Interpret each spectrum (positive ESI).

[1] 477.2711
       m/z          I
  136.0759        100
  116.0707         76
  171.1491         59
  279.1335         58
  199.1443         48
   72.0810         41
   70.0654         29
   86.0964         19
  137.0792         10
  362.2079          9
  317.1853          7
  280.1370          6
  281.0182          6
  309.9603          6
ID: Likely formula C24H36N4O6 ([M+H]+, ion C24H37N4O6+). RT 2.4 min.
Fragment ions: 70.0654 = C4H8N+; 72.0810 = C4H10N+; 86.0964 = C5H12N+; 116.0707 = C5H10NO2+; 136.0759 = C8H10NO+; 171.1491 = C9H19N2O+; 199.1443 = C10H19N2O2+; 279.1335 = C14H19N2O4+; 317.1853 = C18H25N2O3+; 362.2079 = C19H28N3O4+
Possible structures for C24H36N4O6 [M+H]+ (probability): CC(C)C(N)C(=O)NC(C(=O)NC(Cc1ccc(O)cc1)C(=O)N1CCCC1C(=O)O)C(C)C (in silico) 19%; none of these 81%

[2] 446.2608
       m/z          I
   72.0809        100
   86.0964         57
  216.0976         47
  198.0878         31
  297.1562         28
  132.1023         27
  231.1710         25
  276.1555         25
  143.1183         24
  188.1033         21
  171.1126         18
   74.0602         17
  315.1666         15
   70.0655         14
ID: Likely formula C19H35N5O7 ([M+H]+, ion C19H36N5O7+). RT 2.2 min.
Fragment ions: 70.0655 = C4H8N+; 72.0809 = C4H10N+; 74.0602 = C3H8NO+; 86.0964 = C5H12N+; 132.1023 = C6H14NO2+; 143.1183 = C7H15N2O+; 171.1126 = C8H15N2O2+; 188.1033 = C7H14N3O3+; 198.0878 = C8H12N3O3+; 216.0976 = C8H14N3O4+; 231.1710 = C11H23N2O3+; 276.1555 = C11H22N3O5+; 297.1562 = C13H21N4O4+; 315.1666 = C13H23N4O5+

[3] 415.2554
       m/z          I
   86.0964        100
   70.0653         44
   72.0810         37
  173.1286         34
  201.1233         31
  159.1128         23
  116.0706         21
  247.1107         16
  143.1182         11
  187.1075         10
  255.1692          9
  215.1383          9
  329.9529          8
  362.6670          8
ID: Likely formula C19H34N4O6 ([M+H]+, ion C19H35N4O6+). RT 2.5 min.
Fragment ions: 70.0653 = C4H8N+; 72.0810 = C4H10N+; 86.0964 = C5H12N+; 116.0706 = C5H10NO2+; 143.1182 = C7H15N2O+; 159.1128 = C7H15N2O2+; 173.1286 = C8H17N2O2+; 187.1075 = C8H15N2O3+; 201.1233 = C9H17N2O3+; 215.1383 = C10H19N2O3+
Possible structures for C19H34N4O6 [M+H]+ (probability): CC(C)CC(N)C(=O)NC(CO)C(=O)NC(C(=O)N1CCCC1C(=O)O)C(C)C (in silico) 8%; CCC(C)C(N)C(=O)NC(CO)C(=O)NC(C(=O)N1CCCC1C(=O)O)C(C)C (in silico) 4%; none of these 88%

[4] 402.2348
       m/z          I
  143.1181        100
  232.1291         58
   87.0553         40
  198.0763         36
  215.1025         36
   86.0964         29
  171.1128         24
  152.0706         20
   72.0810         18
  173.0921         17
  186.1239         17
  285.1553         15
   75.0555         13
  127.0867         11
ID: Likely formula C17H31N5O6 ([M+H]+, ion C17H32N5O6+). Class: Polypeptides. RT 2.3 min.
Fragment ions: 72.0810 = C4H10N+; 75.0555 = C2H7N2O+; 86.0964 = C5H12N+; 87.0553 = C3H7N2O+; 127.0867 = C6H11N2O+; 143.1181 = C7H15N2O+; 152.0706 = C8H10NO2+; 171.1128 = C8H15N2O2+; 173.0921 = C7H13N2O3+; 186.1239 = C8H16N3O2+; 198.0763 = C9H12NO4+; 215.1025 = C9H15N2O4+; 232.1291 = C9H18N3O4+; 285.1553 = C12H21N4O4+
Possible structures for C17H31N5O6 [M+H]+ (probability): CCC(C)C(NC(=O)CN)C(=O)NC(CC(N)=O)C(=O)NC(C(=O)O)C(C)C (in silico) 9%; CC(C)CC(NC(=O)CN)C(=O)NC(CC(N)=O)C(=O)NC(C(=O)O)C(C)C (in silico) 5%; none of these 86%

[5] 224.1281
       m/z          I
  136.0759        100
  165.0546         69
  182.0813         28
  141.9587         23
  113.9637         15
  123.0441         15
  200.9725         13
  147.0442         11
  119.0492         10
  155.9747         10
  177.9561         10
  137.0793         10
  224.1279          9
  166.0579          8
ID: The ion is C12H18NO3+. RT 2.3 min.
Fragment ions: 119.0492 = C8H7O+; 123.0441 = C7H7O2+; 136.0759 = C8H10NO+ (C4H8O2 lost); 147.0442 = C9H7O2+ (C3H11NO lost); 165.0546 = C9H9O3+ (C3H9N lost); 182.0813 = C9H12NO3+ (C3H6 lost); 224.1279 = C12H18NO3+ precursor

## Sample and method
Species: Mus sp.
Instrument: Q Exactive
Material: small intestine lumen contents
Data set: Mice GI lumen contents
